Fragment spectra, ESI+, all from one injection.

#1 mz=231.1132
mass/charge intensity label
77.9747 0.025
77.9796 0.027
130.0653 0.090 C9H8N+ (C4H7NO2 lost)
132.0809 0.516 C9H10N+ (C4H5NO2 lost)
142.0653 0.046 C10H8N+ (C3H7NO2 lost)
144.0810 0.062 C10H10N+ (C3H5NO2 lost)
158.0840 0.110 C10H10N2+•
159.0920 0.852 C10H11N2+ (C3H4O2 lost)
160.0759 0.057 C10H10NO+ (C3H5NO lost)
185.0712 1.000 C11H9N2O+ (C2H6O lost)
202.0750 0.027
203.0817 0.308 C11H11N2O2+ (C2H4 lost)
213.1686 0.042
231.1131 0.998 C13H15N2O2+ precursor
What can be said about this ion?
Composition C13H15N2O2+; not identified further. Eluted at 3.2 min.

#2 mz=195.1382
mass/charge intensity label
85.0650 0.068 C5H9O+ (C7H10O lost)
89.0598 0.264
93.0701 0.109 C7H9+ (C5H10O2 lost)
107.0859 0.125 C8H11+ (C4H8O2 lost)
109.1012 0.069 C8H13+ (C4H6O2 lost)
111.0810 0.110 C7H11O+ (C5H8O lost)
119.0857 0.158 C9H11+ (C3H8O2 lost)
121.1014 0.650 C9H13+ (C3H6O2 lost)
135.1168 0.108 C10H15+ (C2H4O2 lost)
137.0963 1.000 C9H13O+ (C3H6O lost)
138.0661 0.109
149.1327 0.239 C11H17+ (CH2O2 lost)
177.1277 0.300 C12H17O+ (H2O lost)
195.1383 0.411 C12H19O2+ precursor
Best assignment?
Composition C12H19O2+; not identified further. Eluted at 3.4 min.

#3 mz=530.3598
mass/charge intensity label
83.0606 0.018 C4H7N2+
93.0448 0.015 C5H5N2+
95.0605 0.022 C5H7N2+
110.0714 0.606 C5H8N3+
112.0870 0.014 C5H10N3+
156.0770 0.904 C6H10N3O2+
321.2582 0.041 C24H33+
339.2686 0.029 C24H35O+ (C6H13N3O4 lost)
448.3326 0.059 C29H42N3O+ (CH6O4 lost)
466.3440 0.024 C29H44N3O2+ (CH2O2 + H2O lost)
476.3280 0.016 C30H42N3O2+ (3 H2O lost)
494.3383 0.264 C30H44N3O3+ (2 H2O lost)
512.3487 0.434 C30H46N3O4+ (H2O lost)
530.3594 1.000 C30H48N3O5+ precursor
Best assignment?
[M+H]+, C30H47N3O5, CC(CCC(=O)NC(Cc1c[nH]cn1)C(=O)O)C1CCC2C3CCC4CC(O)CCC4(C)C3CC(O)C12C, His-DCA [level 2] Alternative with the same formula: His-CDCA (CC(CCC(=O)NC(Cc1c[nH]cn1)C(=O)O)C1CCC2C3C(O)CC4CC(O)CCC4(C)C3CCC12C). Eluted at 3.6 min.

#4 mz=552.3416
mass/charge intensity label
160.0487 0.017 C6H7N3NaO+
178.0588 0.134 C6H9N3NaO2+
288.9223 0.007
311.9351 0.006
397.2720 0.056 C24H38NaO3+ (C6H9N3O2 lost)
415.2825 0.154 C24H40NaO4+ (C6H7N3O lost)
534.3309 0.015 C30H45N3NaO4+ (H2O lost)
552.3414 1.000 C30H47N3NaO5+ precursor
Identity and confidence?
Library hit: His-DCA; C30H47N3O5; [M+Na]+; CC(CCC(=O)NC(Cc1c[nH]cn1)C(=O)O)C1CCC2C3CCC4CC(O)CCC4(C)C3CC(O)C12C. Eluted at 3.6 min.

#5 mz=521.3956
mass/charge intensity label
84.0811 0.238 C5H10N+
128.0702 0.026 C6H10NO2+
129.1024 0.239 C6H13N2O+
130.0865 0.165 C6H12NO2+
147.1129 0.153 C6H15N2O2+
211.1477 0.025 C16H19+
215.1800 0.023 C16H23+
229.1585 0.024 C16H21O+
321.2581 0.072
339.2687 0.061
467.3624 0.027
485.3746 0.323 C30H49N2O3+ (2 H2O lost)
503.3850 0.335 C30H51N2O4+ (H2O lost)
521.3954 1.000 C30H53N2O5+ precursor
Which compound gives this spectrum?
Ion C30H53N2O5+, likely [M+H]+ of C30H52N2O5; structure open. Likely class: Steroids and steroid derivatives. Eluted at 3.6 min.

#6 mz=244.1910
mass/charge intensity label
81.0702 0.080 C6H9+ (C7H17NO3 lost)
83.0858 0.065 C6H11+ (C7H15NO3 lost)
93.0701 0.033
95.0857 0.071 C7H11+ (C6H15NO3 lost)
97.1013 0.050 C7H13+ (C6H13NO3 lost)
107.0856 0.059 C8H11+ (C5H15NO3 lost)
121.1012 0.052 C9H13+ (C4H13NO3 lost)
163.1483 0.151 C12H19+ (CH7NO3 lost)
173.1328 0.040 C13H17+ (H9NO3 lost)
180.1749 0.285 C12H22N+ (CH2O2 + H2O lost)
181.1590 0.062 C12H21O+ (CH5NO2 lost)
198.1855 0.052 C12H24NO+ (CH2O2 lost)
208.1698 0.126 C13H22NO+ (2 H2O lost)
226.1805 1.000 C13H24NO2+ (H2O lost)
What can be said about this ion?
Ion C13H26NO3+, likely [M+H]+ of C13H25NO3; structure open. Likely class: Fatty Acyls. Eluted at 3.7 min.
Chance of each structure for C13H25NO3 [M+H]+: 13-amino-13-oxotridecanoic acid, NC(=O)CCCCCCCCCCCC(=O)O (in silico), p=0.21; other, p=0.79

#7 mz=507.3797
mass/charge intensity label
100.0759 0.029
115.0867 0.227 C5H11N2O+
116.0708 0.226 C5H10NO2+
133.0972 0.135 C5H13N2O2+
135.1173 0.024
215.1401 0.033
215.1795 0.046 C16H23+
229.1585 0.025
321.2574 0.078
339.2688 0.117
408.3264 0.131 C28H42NO+ (CH9NO4 lost)
471.3589 0.980 C29H47N2O3+ (2 H2O lost)
489.3693 0.647 C29H49N2O4+ (H2O lost)
507.3798 1.000 C29H51N2O5+ precursor
Which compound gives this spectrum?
Ion C29H51N2O5+, likely [M+H]+ of C29H50N2O5; structure open. Eluted at 3.7 min.

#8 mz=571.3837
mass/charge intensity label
105.8583 0.007
137.0691 0.033 C5H10N2NaO+
179.0906 0.125 C6H12N4NaO+
180.0743 0.014 C6H11N3NaO2+
197.1008 0.015 C6H14N4NaO2+
211.1258 0.007
298.8931 0.007
366.8816 0.009
397.2716 0.014 C24H38NaO3+ (C6H14N4O2 lost)
511.3515 0.178 C29H48N2NaO4+ (CH4N2O lost)
512.3363 0.018 C29H47NNaO5+ (CH5N3 lost)
553.3735 0.101 C30H50N4NaO4+ (H2O lost)
554.3570 0.032 C30H49N3NaO5+ (NH3 lost)
571.3839 1.000 C30H52N4NaO5+ precursor
Annotation?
Arg-UDCA, CC(CCC(=O)NC(CCCNC(=N)N)C(=O)O)C1CCC2C3C(O)CC4CC(O)CCC4(C)C3CCC12C or a close isomer (C30H52N4O5, [M+Na]+). Likely class: Steroids and steroid derivatives. Eluted at 3.7 min.
Chance of each structure for C30H52N4O5 [M+Na]+: Arg-DCA, CC(CCC(=O)NC(CCCNC(=N)N)C(=O)O)C1CCC2C3CCC4CC(O)CCC4(C)C3CC(O)C12C, p=0.17; Arg-UDCA, CC(CCC(=O)NC(CCCNC(=N)N)C(=O)O)C1CCC2C3C(O)CC4CC(O)CCC4(C)C3CCC12C, p=0.05; CC(CCC(=O)NC(CCCN=C(N)N)C(=O)O)C1CCC2C3C(O)CC4CCCCC4(C)C3CC(O)C12C (in silico), p=0.03; other, p=0.75

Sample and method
Mass spectrometer: Q Exactive
Run details: material: synthetic conjugated bile acid mixture (bile acids CA, CDCA, DCA, HDCA, UDCA, aMCA, bMCA, gMCA with amino acids); method: Q Exactive, positive mode LC-MS/MS; run type: standard
Title: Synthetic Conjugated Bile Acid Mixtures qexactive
